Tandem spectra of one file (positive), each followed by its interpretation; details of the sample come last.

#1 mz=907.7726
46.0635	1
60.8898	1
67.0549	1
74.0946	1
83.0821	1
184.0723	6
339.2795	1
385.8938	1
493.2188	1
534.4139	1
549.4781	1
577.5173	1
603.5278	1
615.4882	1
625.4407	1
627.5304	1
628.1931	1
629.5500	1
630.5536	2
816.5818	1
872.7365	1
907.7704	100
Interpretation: Unknown.

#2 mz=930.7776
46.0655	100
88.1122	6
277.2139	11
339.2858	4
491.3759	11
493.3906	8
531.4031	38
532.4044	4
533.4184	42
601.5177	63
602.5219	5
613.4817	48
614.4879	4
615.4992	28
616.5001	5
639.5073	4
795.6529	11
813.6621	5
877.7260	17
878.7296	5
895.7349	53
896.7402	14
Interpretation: The ion is C57H104NO8+. (p = 0.98).

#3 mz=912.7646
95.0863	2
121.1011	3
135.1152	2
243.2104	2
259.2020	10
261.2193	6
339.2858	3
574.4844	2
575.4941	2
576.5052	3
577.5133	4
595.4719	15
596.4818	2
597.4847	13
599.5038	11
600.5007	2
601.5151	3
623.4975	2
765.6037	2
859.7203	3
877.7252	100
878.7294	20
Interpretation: [M+NH4]+ of C57H98O7. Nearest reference: TG 54:6;O; the fit is partial. Sum composition; the individual chains are not resolved. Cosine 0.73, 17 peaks.

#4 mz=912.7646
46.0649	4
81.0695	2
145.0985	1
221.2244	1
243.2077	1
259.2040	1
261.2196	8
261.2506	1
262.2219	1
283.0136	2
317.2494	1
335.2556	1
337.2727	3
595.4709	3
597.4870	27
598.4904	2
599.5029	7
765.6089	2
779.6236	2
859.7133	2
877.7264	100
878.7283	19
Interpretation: Peaks explained: 877.7264 C57H97O6+, 597.4870 C39H65O4+, 261.2196 C18H29O+. C57H98O7, [M+NH4]+: TG 54:6;O or an isomer (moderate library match). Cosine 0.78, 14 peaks.

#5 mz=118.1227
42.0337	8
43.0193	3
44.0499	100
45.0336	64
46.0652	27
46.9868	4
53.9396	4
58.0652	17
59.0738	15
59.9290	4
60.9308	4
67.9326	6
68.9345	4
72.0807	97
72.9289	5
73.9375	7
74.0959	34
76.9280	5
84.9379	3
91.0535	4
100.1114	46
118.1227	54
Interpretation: Fragment formulas: 72.0807 C4H10N+, 44.0499 C2H6N+. C6H15NO, seen as [M+H]+. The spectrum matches N,N-Diethylethanolamine, CCN(CC)CCO (MSI level 2). Regioisomers cannot be ruled out by MS2. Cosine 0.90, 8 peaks.

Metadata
Organism or sample type: Homo sapiens
Instrument: 6545 Q-TOF LC/MS
Study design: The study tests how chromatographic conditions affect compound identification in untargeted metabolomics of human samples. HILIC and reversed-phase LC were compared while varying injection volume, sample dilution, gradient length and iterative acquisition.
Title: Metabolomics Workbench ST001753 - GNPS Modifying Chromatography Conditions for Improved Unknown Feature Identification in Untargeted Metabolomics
